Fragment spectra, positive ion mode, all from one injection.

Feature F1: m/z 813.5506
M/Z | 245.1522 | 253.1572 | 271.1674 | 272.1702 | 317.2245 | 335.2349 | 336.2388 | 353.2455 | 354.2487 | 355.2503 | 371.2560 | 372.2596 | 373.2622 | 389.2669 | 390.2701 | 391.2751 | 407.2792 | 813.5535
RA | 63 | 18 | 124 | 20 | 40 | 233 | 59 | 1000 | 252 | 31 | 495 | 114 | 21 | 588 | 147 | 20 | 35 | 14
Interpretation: The ion is C48H77O10+. Likely class: Steroids and steroid derivatives. Eluted at 5.1 min.
Fragment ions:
m/z 389.2669 C24H37O4+
m/z 371.2560 C24H35O3+
m/z 353.2455 C24H33O2+
m/z 335.2349 C24H31O+
m/z 271.1674 C18H23O2+
m/z 245.1522 C16H21O2+

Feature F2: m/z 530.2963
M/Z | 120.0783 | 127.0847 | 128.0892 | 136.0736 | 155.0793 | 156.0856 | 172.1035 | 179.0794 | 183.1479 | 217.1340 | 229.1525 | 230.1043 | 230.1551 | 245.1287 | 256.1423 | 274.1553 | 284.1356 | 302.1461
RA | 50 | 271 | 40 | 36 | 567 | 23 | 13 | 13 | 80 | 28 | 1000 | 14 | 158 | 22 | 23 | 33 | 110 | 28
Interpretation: The ion is C27H40N5O6+. Likely class: Polypeptides. Eluted at 4.0 min.
Fragment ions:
m/z 229.1525 C11H21N2O3+
m/z 183.1479 C10H19N2O+
m/z 155.0793 C7H11N2O2+
m/z 127.0847 C6H11N2O+
m/z 120.0783 C8H10N+

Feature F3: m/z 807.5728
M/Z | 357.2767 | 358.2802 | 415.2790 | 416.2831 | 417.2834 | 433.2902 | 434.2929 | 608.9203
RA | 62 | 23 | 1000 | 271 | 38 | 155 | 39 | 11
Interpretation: The ion is C48H80NaO8+. Likely class: Steroids and steroid derivatives. Eluted at 6.2 min.

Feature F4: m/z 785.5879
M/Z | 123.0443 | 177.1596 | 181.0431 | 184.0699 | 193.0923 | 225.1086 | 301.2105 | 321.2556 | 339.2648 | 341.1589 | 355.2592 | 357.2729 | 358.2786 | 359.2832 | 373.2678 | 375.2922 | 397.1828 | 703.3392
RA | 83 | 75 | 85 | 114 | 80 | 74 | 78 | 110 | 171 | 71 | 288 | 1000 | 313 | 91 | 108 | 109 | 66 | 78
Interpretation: The ion is C48H81O8+. Eluted at 6.4 min.
Fragment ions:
m/z 397.1828 C20H29O8+
m/z 373.2678 C24H37O3+
m/z 357.2729 C24H37O2+
m/z 355.2592 C24H35O2+
m/z 341.1589 C17H25O7+
m/z 339.2648 C24H35O+
m/z 321.2556 C24H33+
m/z 301.2105 C20H29O2+
m/z 225.1086 C12H17O4+
m/z 123.0443 C7H7O2+

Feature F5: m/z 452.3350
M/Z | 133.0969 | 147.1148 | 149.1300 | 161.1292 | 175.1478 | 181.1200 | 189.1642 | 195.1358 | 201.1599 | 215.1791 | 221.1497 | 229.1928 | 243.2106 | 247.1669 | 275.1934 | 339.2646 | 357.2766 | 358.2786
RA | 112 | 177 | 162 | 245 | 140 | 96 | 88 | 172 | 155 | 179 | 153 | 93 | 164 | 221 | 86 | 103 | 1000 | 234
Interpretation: Ion C26H46NO5+, likely [M+NH4]+ of C26H42O5; structure open. Likely class: Steroids and steroid derivatives. Eluted at 6.3 min.
Fragment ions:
m/z 357.2766 C24H37O2+ loss of C2H9NO3
m/z 339.2646 C24H35O+
m/z 247.1669 C16H23O2+
m/z 243.2106 C18H27+
m/z 229.1928 C17H25+
m/z 221.1497 C14H21O2+
m/z 215.1791 C16H23+
m/z 201.1599 C15H21+
m/z 195.1358 C12H19O2+
m/z 181.1200 C11H17O2+
m/z 175.1478 C13H19+
m/z 161.1292 C12H17+
m/z 149.1300 C11H17+
m/z 147.1148 C11H15+
Ranked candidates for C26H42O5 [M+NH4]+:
CC(=O)OC1CCC2(C)C(CCC3C2CC(O)C2(C)C(C(C)CCC(=O)O)CCC32)C1, p=0.16
CC(=O)OC1CCC2(C)C(C1)CC(O)C1C2CCC2(C)C(C(C)CCC(=O)O)CCC12, p=0.11
CC(=O)OC1CC2C(CCC3CC(O)CCC32C)C2CCC(C(C)CCC(=O)O)C12C, p=0.10
CC(=O)OC1CC2CC(O)CCC2(C)C2CCC3(C)C(C(C)CCC(=O)O)CCC3C12, p=0.04
none of these, p=0.59

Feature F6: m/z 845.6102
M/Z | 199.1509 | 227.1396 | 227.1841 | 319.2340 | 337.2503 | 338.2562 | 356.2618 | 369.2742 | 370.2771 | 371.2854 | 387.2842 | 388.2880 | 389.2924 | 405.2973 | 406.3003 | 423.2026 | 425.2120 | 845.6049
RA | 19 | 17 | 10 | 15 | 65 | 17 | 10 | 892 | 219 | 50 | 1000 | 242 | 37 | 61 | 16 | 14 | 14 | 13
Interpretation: The ion is C50H85O10+. Likely class: Steroids and steroid derivatives. Eluted at 6.2 min.
Fragment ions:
m/z 845.6049 precursor
m/z 405.2973 C25H41O4+
m/z 387.2842 C25H39O3+
m/z 369.2742 C25H37O2+
m/z 337.2503 C24H33O+
Ranked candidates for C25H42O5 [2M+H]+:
Cholic Acid, Methyl Ester, COC(=O)CCC(C)C1CCC2C3C(O)CC4CC(O)CCC4(C)C3CC(O)C12C, p=0.30
COC(=O)CCC(C)C1CC(O)C2C3C(O)CC4CC(O)CCC4(C)C3CCC12C, p=0.04
COC(=O)CCC(C)C1CCC2C3CCC4(O)CC(O)CCC4(C)C3CC(O)C12C, p=0.03
none of these, p=0.63

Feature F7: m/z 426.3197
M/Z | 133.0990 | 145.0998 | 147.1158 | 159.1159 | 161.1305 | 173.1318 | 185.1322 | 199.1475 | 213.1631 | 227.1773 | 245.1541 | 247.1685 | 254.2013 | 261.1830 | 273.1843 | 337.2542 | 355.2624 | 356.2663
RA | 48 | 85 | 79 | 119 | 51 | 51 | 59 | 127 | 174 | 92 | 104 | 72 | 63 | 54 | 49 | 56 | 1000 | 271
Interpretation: Level 2: cholic acid | C24H40O5 | [M+NH4]+ | CC(CCC(=O)O)C1CCC2C3C(O)CC4CC(O)CCC4(C)C3CC(O)C12C Isomers are not excluded. Class: Lipids and lipid-like molecules > Steroids and steroid derivatives. Eluted at 5.4 min.
Fragment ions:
m/z 355.2624 C24H35O2+ loss of H9NO3
m/z 227.1773 C17H23+
m/z 213.1631 C16H21+
m/z 199.1475 C15H19+
m/z 185.1322 C14H17+
m/z 173.1318 C13H17+
m/z 161.1305 C12H17+
m/z 159.1159 C12H15+
m/z 147.1158 C11H15+
m/z 145.0998 C11H13+
m/z 133.0990 C10H13+

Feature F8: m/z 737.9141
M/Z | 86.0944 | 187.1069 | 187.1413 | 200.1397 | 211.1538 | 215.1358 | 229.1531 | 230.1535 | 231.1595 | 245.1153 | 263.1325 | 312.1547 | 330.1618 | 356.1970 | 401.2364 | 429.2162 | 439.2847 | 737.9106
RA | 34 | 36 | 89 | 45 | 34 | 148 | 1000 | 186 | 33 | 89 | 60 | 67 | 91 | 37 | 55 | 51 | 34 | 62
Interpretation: Not annotated. Eluted at 4.5 min.

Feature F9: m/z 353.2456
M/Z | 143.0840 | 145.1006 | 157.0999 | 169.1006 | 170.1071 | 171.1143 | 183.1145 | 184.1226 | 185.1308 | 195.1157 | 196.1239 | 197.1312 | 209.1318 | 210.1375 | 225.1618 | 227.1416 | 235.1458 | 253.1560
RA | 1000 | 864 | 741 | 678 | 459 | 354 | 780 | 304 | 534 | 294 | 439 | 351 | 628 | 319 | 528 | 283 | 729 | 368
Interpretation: The ion is C24H33O2+. Likely class: Steroids and steroid derivatives. Possibly formed in the source. Eluted at 5.1 min.
Fragment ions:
m/z 253.1560 C18H21O+
m/z 235.1458 C18H19+
m/z 227.1416 C16H19O+
m/z 225.1618 C17H21+
m/z 209.1318 C16H17+
m/z 197.1312 C15H17+
m/z 195.1157 C15H15+
m/z 185.1308 C14H17+
m/z 183.1145 C14H15+
m/z 171.1143 C13H15+
m/z 169.1006 C13H13+
m/z 157.0999 C12H13+
m/z 145.1006 C11H13+
m/z 143.0840 C11H11+

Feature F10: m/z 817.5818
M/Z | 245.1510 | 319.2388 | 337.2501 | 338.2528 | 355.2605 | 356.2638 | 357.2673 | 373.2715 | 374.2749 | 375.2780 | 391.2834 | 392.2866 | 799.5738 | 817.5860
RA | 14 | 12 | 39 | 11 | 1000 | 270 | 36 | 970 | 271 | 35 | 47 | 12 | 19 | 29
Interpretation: The ion is C48H81O10+. Likely class: Steroids and steroid derivatives. Eluted at 5.4 min.
Fragment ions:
m/z 391.2834 C24H39O4+
m/z 373.2715 C24H37O3+
m/z 355.2605 C24H35O2+

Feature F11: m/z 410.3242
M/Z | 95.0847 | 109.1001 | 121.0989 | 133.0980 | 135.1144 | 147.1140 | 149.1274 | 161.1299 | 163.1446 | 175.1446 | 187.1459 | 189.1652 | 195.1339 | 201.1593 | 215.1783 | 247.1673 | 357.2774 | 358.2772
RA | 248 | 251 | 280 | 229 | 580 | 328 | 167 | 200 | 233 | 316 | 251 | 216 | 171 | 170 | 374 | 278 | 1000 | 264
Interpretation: Formula C24H40O4, ion [M+NH4]+. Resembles Deoxycholic acid (CC(CCC(=O)O)C1CCC2C3CCC4CC(O)CCC4(C)C3CC(O)C12C) but not peak for peak; possibly an isomer. Alternative with the same formula: ChenoDeoxyCholic acid (CC(CCC(=O)O)C1CCC2C3C(O)CC4CC(O)CCC4(C)C3CCC12C). (Lipids and lipid-like molecules / Steroids and steroid derivatives). Eluted at 6.2 min.
Fragment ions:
m/z 357.2774 C24H37O2+ loss of 2 H2O + NH3
m/z 215.1783 C16H23+
m/z 201.1593 C15H21+
m/z 195.1339 C12H19O2+
m/z 187.1459 C14H19+
m/z 175.1446 C13H19+
m/z 163.1446 C12H19+
m/z 161.1299 C12H17+
m/z 147.1140 C11H15+
m/z 135.1144 C10H15+
m/z 133.0980 C10H13+
m/z 121.0989 C9H13+
m/z 109.1001 C8H13+
m/z 95.0847 C7H11+

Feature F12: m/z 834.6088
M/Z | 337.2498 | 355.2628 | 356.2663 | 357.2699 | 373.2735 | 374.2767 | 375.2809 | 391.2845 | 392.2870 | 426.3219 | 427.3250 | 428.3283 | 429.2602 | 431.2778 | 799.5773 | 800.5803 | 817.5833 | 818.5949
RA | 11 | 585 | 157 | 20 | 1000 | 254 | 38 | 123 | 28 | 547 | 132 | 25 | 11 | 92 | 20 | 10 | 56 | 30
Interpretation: The ion is C48H84NO10+. Likely class: Steroids and steroid derivatives. Eluted at 5.4 min.
Fragment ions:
m/z 817.5833 C48H81O10+ loss of NH3
m/z 355.2628 C24H35O2+

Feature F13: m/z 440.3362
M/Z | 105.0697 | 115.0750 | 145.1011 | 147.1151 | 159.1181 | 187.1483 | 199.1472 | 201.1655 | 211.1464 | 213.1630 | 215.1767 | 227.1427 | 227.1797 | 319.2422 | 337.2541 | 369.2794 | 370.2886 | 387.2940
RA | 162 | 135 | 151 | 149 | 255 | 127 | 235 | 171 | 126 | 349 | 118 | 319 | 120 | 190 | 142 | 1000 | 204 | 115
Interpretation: The ion is C25H46NO5+. Likely class: Steroids and steroid derivatives. Eluted at 6.2 min.
Fragment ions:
m/z 370.2886 C21H40NO4+ loss of C4H6O
m/z 369.2794 C25H37O2+ loss of H9NO3
m/z 319.2422 C17H35O5+
m/z 227.1797 C17H23+
m/z 227.1427 C16H19O+
m/z 215.1767 C16H23+
m/z 213.1630 C16H21+
m/z 211.1464 C16H19+
m/z 199.1472 C15H19+
m/z 187.1483 C14H19+
m/z 147.1151 C11H15+
m/z 145.1011 C11H13+
m/z 115.0750 C6H11O2+
m/z 105.0697 C8H9+

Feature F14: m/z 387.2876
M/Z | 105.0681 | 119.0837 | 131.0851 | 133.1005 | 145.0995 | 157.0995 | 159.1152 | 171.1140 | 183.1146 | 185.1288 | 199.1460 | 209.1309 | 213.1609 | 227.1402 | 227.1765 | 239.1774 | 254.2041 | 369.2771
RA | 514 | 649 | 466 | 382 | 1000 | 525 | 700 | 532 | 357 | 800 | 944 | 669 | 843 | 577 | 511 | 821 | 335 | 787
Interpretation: The ion is C25H39O3+. Likely class: Steroids and steroid derivatives. Possibly formed in the source. Eluted at 6.1 min.
Fragment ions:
m/z 369.2771 C25H37O2+ loss of H2O
m/z 239.1774 C18H23+
m/z 227.1765 C17H23+
m/z 227.1402 C16H19O+
m/z 213.1609 C16H21+
m/z 209.1309 C16H17+
m/z 199.1460 C15H19+
m/z 185.1288 C14H17+
m/z 183.1146 C14H15+
m/z 171.1140 C13H15+
m/z 159.1152 C12H15+
m/z 157.0995 C12H13+
m/z 145.0995 C11H13+
m/z 133.1005 C10H13+
m/z 131.0851 C10H11+
m/z 119.0837 C9H11+
m/z 105.0681 C8H9+

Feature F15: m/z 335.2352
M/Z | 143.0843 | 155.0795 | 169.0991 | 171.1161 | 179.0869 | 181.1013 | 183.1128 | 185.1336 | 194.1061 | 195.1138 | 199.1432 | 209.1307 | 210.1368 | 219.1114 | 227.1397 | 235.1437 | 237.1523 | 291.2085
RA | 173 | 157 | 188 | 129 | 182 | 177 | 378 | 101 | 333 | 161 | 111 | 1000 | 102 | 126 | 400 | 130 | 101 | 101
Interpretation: The ion is C24H31O+. Possibly formed in the source. Eluted at 5.1 min.
Fragment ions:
m/z 291.2085 C22H27+ loss of C2H4O
m/z 235.1437 C18H19+
m/z 227.1397 C16H19O+
m/z 209.1307 C16H17+
m/z 195.1138 C15H15+
m/z 183.1128 C14H15+
m/z 181.1013 C14H13+
m/z 171.1161 C13H15+
m/z 169.0991 C13H13+
m/z 143.0843 C11H11+

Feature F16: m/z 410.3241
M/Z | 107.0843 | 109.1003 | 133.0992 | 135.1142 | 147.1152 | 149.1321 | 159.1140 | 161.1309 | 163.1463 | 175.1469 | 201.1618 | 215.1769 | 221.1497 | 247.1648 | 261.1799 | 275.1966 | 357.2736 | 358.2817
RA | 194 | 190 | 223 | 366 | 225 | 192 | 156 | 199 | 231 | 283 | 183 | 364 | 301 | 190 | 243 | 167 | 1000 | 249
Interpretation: [M+NH4]+ of C24H40O4: Deoxycholic acid, CC(CCC(=O)O)C1CCC2C3CCC4CC(O)CCC4(C)C3CC(O)C12C, or an isomer much like it. Likely class: Steroids and steroid derivatives. Eluted at 6.3 min.
Fragment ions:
m/z 357.2736 C24H37O2+ loss of 2 H2O + NH3
m/z 221.1497 C14H21O2+
m/z 215.1769 C16H23+
m/z 201.1618 C15H21+
m/z 175.1469 C13H19+
m/z 163.1463 C12H19+
m/z 161.1309 C12H17+
m/z 159.1140 C12H15+
m/z 149.1321 C11H17+
m/z 147.1152 C11H15+
m/z 135.1142 C10H15+
m/z 133.0992 C10H13+
m/z 109.1003 C8H13+
m/z 107.0843 C8H11+
Ranked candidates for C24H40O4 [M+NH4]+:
Deoxycholic acid, CC(CCC(=O)O)C1CCC2C3CCC4CC(O)CCC4(C)C3CC(O)C12C, p=0.48
1beta,3alpha-Dihydroxy-5beta-cholan-24-oic Acid, CC(CCC(=O)O)C1CCC2C3CCC4CC(O)CC(O)C4(C)C3CCC12C, p=0.06
CC(CCC(=O)O)C1CCC2C3CCC4CC(O)CCC4(C)C3C(O)CC12C, p=0.06
ChenoDeoxyCholic acid, CC(CCC(=O)O)C1CCC2C3C(O)CC4CC(O)CCC4(C)C3CCC12C, p=0.05
Hyodeoxycholic acid, CC(CCC(=O)O)C1CCC2C3CC(O)C4CC(O)CCC4(C)C3CCC12C, p=0.03
none of these, p=0.32

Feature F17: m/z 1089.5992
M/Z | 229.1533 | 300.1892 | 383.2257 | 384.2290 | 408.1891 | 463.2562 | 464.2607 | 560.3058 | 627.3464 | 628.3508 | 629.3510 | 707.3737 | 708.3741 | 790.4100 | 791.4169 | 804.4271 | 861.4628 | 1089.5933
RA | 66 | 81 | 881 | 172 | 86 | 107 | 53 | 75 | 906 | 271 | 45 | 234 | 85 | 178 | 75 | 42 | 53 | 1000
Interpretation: Ion C55H81N10O13+, likely [M+H]+ of C55H80N10O13; structure open. Likely class: Polypeptides. Eluted at 4.5 min.
Fragment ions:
m/z 1089.5933 precursor
m/z 229.1533 C11H21N2O3+
Ranked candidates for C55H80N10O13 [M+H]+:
CCC(C)C(NC(=O)C1CCCN1C(=O)CNC(=O)C1CCCN1C(=O)C(Cc1ccccc1)NC(=O)C1CCCN1C(=O)C(Cc1ccc(O)cc1)NC(=O)C(NC(=O)C(CC(C)C)NC(=O)C(N)CO)C(C)C)C(=O)O, p=0.50
none of these, p=0.50

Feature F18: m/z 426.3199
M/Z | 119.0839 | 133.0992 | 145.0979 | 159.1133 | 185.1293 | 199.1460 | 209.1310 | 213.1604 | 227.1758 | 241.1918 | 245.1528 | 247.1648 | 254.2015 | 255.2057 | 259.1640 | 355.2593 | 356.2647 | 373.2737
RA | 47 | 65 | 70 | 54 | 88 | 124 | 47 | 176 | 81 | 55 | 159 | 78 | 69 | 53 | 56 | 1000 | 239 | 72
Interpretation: C24H40O5, [M+NH4]+: cholic acid or an isomer (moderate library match). CC(CCC(=O)O)C1CCC2C3C(O)CC4CC(O)CCC4(C)C3CC(O)C12C. Belongs to Lipids and lipid-like molecules > Steroids and steroid derivatives. May be an in-source fragment of F12. Eluted at 5.4 min.
Fragment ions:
m/z 355.2593 C24H35O2+ loss of H9NO3
m/z 227.1758 C17H23+
m/z 213.1604 C16H21+
m/z 209.1310 C16H17+
m/z 199.1460 C15H19+
m/z 185.1293 C14H17+
m/z 159.1133 C12H15+
m/z 145.0979 C11H13+
m/z 133.0992 C10H13+
m/z 119.0839 C9H11+

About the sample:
Source: Mus musculus
Acquired on: maXis
Preparation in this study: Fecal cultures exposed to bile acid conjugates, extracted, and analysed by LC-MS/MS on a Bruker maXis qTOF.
Sample metadata: material: fecal culture; method: LC-MS maXis; dose: 50 uM; treatment: Leu-conjugated bile acid
Project: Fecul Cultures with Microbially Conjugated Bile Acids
Keywords: Bile acid
